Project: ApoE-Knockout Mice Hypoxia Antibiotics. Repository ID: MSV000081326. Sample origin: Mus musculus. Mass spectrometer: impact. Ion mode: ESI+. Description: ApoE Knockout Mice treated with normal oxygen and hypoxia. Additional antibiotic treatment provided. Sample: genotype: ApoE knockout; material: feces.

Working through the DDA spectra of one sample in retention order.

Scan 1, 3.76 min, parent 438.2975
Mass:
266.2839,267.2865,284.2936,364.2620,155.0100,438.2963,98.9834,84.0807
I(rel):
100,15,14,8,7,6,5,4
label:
C18H36N+,-,C18H38NO+,C18H39NO4P+ loss of C3H6O2,C3H8O5P+,C21H45NO6P+ (precursor),H4O4P+,C5H10N+
Interpretation: Tentative: LPE O-16:1 (C21H44NO6P, [M+H]+). Class: ether lysophosphatidylethanolamine.

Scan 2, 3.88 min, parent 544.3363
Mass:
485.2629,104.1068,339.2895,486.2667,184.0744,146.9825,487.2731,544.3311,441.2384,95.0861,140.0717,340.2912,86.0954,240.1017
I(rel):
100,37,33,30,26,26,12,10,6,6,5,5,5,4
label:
C23H43NaO7P+ loss of C3H9N,C5H14NO+,C21H39O3+,-,-,C2H5NaO4P+,-,-,C21H39NaO6P+,C7H11+,-,-,-,-
Interpretation: Likely formula C26H52NO7P ([M+Na]+, ion C26H52NNaO7P+). Likely class: Glycerophospholipids. Estimated probability 0.96.

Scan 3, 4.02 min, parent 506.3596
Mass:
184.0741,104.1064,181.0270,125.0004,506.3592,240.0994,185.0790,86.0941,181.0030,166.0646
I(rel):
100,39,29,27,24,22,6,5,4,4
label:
-,C5H14NO+,C5H10O5P+,C2H6O4P+,C26H53NO6P+ (precursor),C8H19NO5P+,-,-,-,C12H8N+
Interpretation: [M+H]+ of LPC O-18:2, C26H52NO6P. Estimated probability 0.92.

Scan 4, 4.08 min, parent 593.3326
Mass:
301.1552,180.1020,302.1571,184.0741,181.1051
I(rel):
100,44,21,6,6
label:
C17H21N2O3+,C10H14NO2+,-,-,-
Interpretation: The ion is C33H45N4O6+. Likely class: Tetrapyrroles and derivatives. Estimated probability 1.00.

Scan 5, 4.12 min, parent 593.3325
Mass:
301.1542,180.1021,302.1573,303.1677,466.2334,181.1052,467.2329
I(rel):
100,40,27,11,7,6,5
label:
C17H21N2O3+,C10H14NO2+,-,-,C26H32N3O5+,-,C30H31N2O3+
Interpretation: Likely formula C33H44N4O6 ([M+H]+, ion C33H45N4O6+). Likely class: Tetrapyrroles and derivatives. Estimated probability 0.96.
Ranked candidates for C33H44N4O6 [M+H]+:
Urobilinogen, CCC1=C(C)C(Cc2[nH]c(Cc3[nH]c(CC4NC(=O)C(C)=C4CC)c(C)c3CCC(=O)O)c(CCC(=O)O)c2C)NC1=O: 0.45
other: 0.55

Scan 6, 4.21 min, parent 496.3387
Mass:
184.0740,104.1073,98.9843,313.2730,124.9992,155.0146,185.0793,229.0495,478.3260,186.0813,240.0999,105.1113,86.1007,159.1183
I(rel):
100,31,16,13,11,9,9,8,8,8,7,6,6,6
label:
-,C5H14NO+,H4O4P+,C19H37O3+,C2H6O4P+,-,-,-,-,-,C8H19NO5P+,-,-,-
Interpretation: Level 3: LPC 16:0 | C24H50NO7P | [M+H]+. The spectrum gives chain length, not branching or attachment site.

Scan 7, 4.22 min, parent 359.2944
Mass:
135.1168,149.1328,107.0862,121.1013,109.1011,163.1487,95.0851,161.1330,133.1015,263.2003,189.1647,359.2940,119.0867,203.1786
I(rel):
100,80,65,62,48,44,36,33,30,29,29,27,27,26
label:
C10H15+,C11H17+,C8H11+,C9H13+,C8H13+,C12H19+,C7H11+,C12H17+,C10H13+,C17H27O2+ loss of C7H12,C14H21+,C24H39O2+ (precursor),-,C15H23+
Interpretation: The ion is C24H39O2+. Likely class: Steroids and steroid derivatives. Estimated probability 1.00.

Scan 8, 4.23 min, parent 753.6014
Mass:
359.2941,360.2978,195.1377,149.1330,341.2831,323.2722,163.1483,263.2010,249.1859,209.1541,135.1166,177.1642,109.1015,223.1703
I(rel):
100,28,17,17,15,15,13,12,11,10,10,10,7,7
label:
C24H39O2+,-,C12H19O2+,C11H17+,C24H37O+,C24H35+,C12H19+,C17H27O2+,C16H25O2+,C13H21O2+,C10H15+,C13H21+,C8H13+,C14H23O2+
Interpretation: The ion is C48H81O6+. Likely class: Steroids and steroid derivatives. Estimated probability 1.00.

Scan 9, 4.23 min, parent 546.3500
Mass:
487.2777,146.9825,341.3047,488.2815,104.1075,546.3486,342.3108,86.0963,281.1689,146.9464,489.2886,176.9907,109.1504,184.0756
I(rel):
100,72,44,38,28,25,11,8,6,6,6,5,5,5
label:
C23H45NaO7P+ loss of C3H9N,C2H5NaO4P+,C21H41O3+,-,C5H14NO+,C26H54NNaO7P+ (precursor),-,-,-,-,-,-,-,-
Interpretation: Level 3: C26H54NO7P | [M+Na]+ | LPC 18:0 or isomer. (lysophosphatidylcholine)

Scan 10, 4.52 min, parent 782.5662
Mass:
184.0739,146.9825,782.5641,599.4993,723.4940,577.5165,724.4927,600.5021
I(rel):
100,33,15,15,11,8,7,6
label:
-,C2H5NaO4P+,C42H82NNaO8P+ (precursor),C37H68NaO4+,C39H73NaO8P+ loss of C3H9N,-,C38H72NNaO8P+ loss of C4H10,-
Interpretation: The ion is C42H82NNaO8P+. Estimated probability 0.97.

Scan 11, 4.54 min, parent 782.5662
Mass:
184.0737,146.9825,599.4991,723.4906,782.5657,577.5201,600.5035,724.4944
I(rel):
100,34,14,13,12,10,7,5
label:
-,C2H5NaO4P+,C37H68NaO4+,C39H73NaO8P+ loss of C3H9N,C42H82NNaO8P+ (precursor),-,-,-
Interpretation: The ion is C42H82NNaO8P+. Likely class: Glycerophospholipids. Estimated probability 0.97.

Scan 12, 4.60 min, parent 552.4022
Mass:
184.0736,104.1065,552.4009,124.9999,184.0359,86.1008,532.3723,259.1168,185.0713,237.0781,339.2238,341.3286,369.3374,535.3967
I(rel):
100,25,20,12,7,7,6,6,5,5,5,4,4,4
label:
-,C5H14NO+,C28H59NO7P+ (precursor),C2H6O4P+,-,-,-,-,-,-,-,-,C23H45O3+,-
Interpretation: Level 3: LPC 20:0 | C28H58NO7P | [M+H]+. Branching and the place of the chain on the backbone are not determined.

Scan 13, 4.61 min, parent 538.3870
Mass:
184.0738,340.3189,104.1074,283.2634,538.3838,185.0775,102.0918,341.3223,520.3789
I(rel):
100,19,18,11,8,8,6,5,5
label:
-,-,C5H14NO+,C18H35O2+,C27H57NO7P+ (precursor),-,C5H12NO+,-,C27H55NO6P+ loss of H2O
Interpretation: Level 3: LPC 19:0 | C27H56NO7P | [M+H]+. Branching and the place of the chain on the backbone are not determined.

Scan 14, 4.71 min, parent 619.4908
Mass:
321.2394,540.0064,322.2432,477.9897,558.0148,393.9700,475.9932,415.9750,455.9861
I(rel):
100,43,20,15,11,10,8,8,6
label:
C18H34NaO3+,-,-,-,-,-,-,-,-
Interpretation: The ion is C36H68NaO6+. Estimated probability 0.90.

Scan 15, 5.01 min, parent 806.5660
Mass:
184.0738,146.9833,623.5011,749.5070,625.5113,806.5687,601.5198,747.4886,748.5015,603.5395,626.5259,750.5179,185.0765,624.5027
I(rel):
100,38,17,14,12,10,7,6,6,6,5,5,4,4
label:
-,C4H4O4P+,-,-,-,C46H81NO8P+ (precursor),C39H69O4+,-,-,-,C37H73NO4P+,-,-,-
Interpretation: Likely formula C46H80NO8P ([M+H]+, ion C46H81NO8P+). Likely class: Glycerophospholipids. Estimated probability 0.92.

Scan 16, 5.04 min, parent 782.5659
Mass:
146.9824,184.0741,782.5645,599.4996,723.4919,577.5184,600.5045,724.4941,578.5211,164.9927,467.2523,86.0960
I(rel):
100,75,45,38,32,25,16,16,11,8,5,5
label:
C2H5NaO4P+,-,C42H82NNaO8P+ (precursor),C37H68NaO4+,C39H73NaO8P+ loss of C3H9N,-,-,-,-,C2H7NaO5P+,C23H41NaO6P+,C5H12N+
Interpretation: The ion is C42H82NNaO8P+. Likely class: Glycerophospholipids. Estimated probability 1.00.

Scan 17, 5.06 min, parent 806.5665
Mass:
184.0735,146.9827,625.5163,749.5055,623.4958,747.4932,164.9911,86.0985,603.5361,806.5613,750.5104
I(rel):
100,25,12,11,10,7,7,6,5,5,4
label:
-,-,-,-,-,C43H72O8P+ loss of C3H9N,-,-,C39H71O4+,C46H81NO8P+ (precursor),-
Interpretation: Likely formula C46H80NO8P ([M+H]+, ion C46H81NO8P+). Likely class: Glycerophospholipids. Estimated probability 0.92.

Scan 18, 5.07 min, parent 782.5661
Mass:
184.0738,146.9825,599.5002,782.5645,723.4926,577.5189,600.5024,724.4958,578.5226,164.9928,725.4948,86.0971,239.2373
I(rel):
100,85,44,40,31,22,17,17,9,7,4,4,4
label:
-,C2H5NaO4P+,C37H68NaO4+,C42H82NNaO8P+ (precursor),C39H73NaO8P+ loss of C3H9N,-,-,-,-,C2H7NaO5P+,-,C5H12N+,C16H31O+
Interpretation: The ion is C42H82NNaO8P+. Likely class: Glycerophospholipids. Estimated probability 1.00.

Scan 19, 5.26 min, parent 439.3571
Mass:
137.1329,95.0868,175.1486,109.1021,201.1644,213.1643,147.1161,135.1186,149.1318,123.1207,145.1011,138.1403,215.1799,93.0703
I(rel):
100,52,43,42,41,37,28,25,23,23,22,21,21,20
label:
C10H17+,-,C13H19+,C8H13+,C15H21+,C16H21+,C11H15+,-,C11H17+,-,C11H13+,-,C16H23+,C7H9+
Interpretation: The ion is C30H47O2+. Likely class: Prenol lipids. Estimated probability 1.00.
Ranked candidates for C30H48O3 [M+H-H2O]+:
Betulinic Acid, C=C(C)C1CCC2(C(=O)O)CCC3(C)C(CCC4C5(C)CCC(O)C(C)(C)C5CCC43C)C12: 0.20
other: 0.80

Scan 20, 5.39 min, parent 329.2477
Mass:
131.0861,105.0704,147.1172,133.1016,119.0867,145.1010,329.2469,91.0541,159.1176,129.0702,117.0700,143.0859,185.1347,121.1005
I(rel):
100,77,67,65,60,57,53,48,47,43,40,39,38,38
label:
C10H11+,C8H9+,C11H15+,C10H13+,-,C11H13+,C22H33O2+ (precursor),C7H7+,C12H15+,C10H9+,C9H9+,C11H11+,-,C9H13+
Interpretation: The ion is C22H33O2+. Estimated probability 1.00.

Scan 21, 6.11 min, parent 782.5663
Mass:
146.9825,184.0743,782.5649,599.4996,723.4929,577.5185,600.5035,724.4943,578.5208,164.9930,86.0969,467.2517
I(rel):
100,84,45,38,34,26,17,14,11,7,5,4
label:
C2H5NaO4P+,-,C42H82NNaO8P+ (precursor),C37H68NaO4+,C39H73NaO8P+ loss of C3H9N,-,-,-,-,C2H7NaO5P+,C5H12N+,C23H41NaO6P+
Interpretation: The ion is C42H82NNaO8P+. Likely class: Glycerophospholipids. Estimated probability 1.00.

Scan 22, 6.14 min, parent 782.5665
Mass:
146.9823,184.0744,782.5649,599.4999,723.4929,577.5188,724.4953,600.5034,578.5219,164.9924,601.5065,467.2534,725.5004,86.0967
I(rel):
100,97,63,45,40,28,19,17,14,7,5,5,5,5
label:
C2H5NaO4P+,-,C42H82NNaO8P+ (precursor),C37H68NaO4+,C39H73NaO8P+ loss of C3H9N,-,-,-,-,C2H7NaO5P+,-,C23H41NaO6P+,-,C5H12N+
Interpretation: The ion is C42H82NNaO8P+. Likely class: Glycerophospholipids. Estimated probability 1.00.

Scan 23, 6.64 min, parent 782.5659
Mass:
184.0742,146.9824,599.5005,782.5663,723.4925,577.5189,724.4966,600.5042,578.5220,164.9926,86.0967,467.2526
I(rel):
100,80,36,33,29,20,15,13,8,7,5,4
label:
-,C2H5NaO4P+,-,C42H82NNaO8P+ (precursor),C39H73NaO8P+ loss of C3H9N,-,-,-,-,C2H7NaO5P+,C5H12N+,C23H41NaO6P+
Interpretation: The ion is C42H82NNaO8P+. Likely class: Glycerophospholipids. Estimated probability 1.00.

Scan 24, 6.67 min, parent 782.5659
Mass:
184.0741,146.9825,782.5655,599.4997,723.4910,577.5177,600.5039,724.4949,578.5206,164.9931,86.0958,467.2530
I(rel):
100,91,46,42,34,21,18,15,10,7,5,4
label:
-,C2H5NaO4P+,C42H82NNaO8P+ (precursor),C37H68NaO4+,C39H73NaO8P+ loss of C3H9N,-,-,-,-,C2H7NaO5P+,C5H12N+,C23H41NaO6P+
Interpretation: The ion is C42H82NNaO8P+. Estimated probability 0.97.

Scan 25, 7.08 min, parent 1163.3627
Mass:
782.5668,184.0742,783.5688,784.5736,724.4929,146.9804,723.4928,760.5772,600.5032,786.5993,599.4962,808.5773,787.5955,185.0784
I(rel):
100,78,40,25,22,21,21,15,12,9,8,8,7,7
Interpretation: Unassigned.

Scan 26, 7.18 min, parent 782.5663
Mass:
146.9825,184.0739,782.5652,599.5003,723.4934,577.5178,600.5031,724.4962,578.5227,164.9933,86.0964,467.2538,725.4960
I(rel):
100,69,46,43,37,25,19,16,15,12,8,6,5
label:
C2H5NaO4P+,-,C42H82NNaO8P+ (precursor),-,C39H73NaO8P+ loss of C3H9N,-,-,-,-,C2H7NaO5P+,C5H12N+,C23H41NaO6P+,-
Interpretation: Likely formula C42H82NO8P ([M+Na]+, ion C42H82NNaO8P+). Likely class: Glycerophospholipids. Estimated probability 0.96.

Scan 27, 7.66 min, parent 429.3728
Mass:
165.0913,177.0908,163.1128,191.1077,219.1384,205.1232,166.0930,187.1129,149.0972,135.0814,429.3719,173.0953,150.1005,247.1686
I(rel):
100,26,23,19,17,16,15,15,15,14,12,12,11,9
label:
C10H13O2+,C11H13O2+,C11H15O+,C12H15O2+,C14H19O2+,C13H17O2+,-,-,-,C9H11O+,C29H49O2+ (precursor),C12H13O+,-,C16H23O2+
Interpretation: The ion is C29H49O2+. Estimated probability 0.97.

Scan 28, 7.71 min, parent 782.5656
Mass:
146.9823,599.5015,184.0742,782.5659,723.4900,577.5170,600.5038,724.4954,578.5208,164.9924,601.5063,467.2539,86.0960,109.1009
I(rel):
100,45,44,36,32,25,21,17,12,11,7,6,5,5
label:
C2H5NaO4P+,-,-,C42H82NNaO8P+ (precursor),C39H73NaO8P+ loss of C3H9N,-,-,-,-,C2H7NaO5P+,-,C23H41NaO6P+,C5H12N+,C8H13+
Interpretation: Likely formula C42H82NO8P ([M+Na]+, ion C42H82NNaO8P+). Likely class: Glycerophospholipids. Estimated probability 0.96.

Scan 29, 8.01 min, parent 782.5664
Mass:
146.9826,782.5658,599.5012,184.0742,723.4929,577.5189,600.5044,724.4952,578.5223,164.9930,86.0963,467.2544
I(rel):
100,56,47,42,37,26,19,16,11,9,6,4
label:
C2H5NaO4P+,C42H82NNaO8P+ (precursor),-,-,C39H73NaO8P+ loss of C3H9N,-,-,-,-,C2H7NaO5P+,C5H12N+,C23H41NaO6P+
Interpretation: The ion is C42H82NNaO8P+. Estimated probability 1.00.
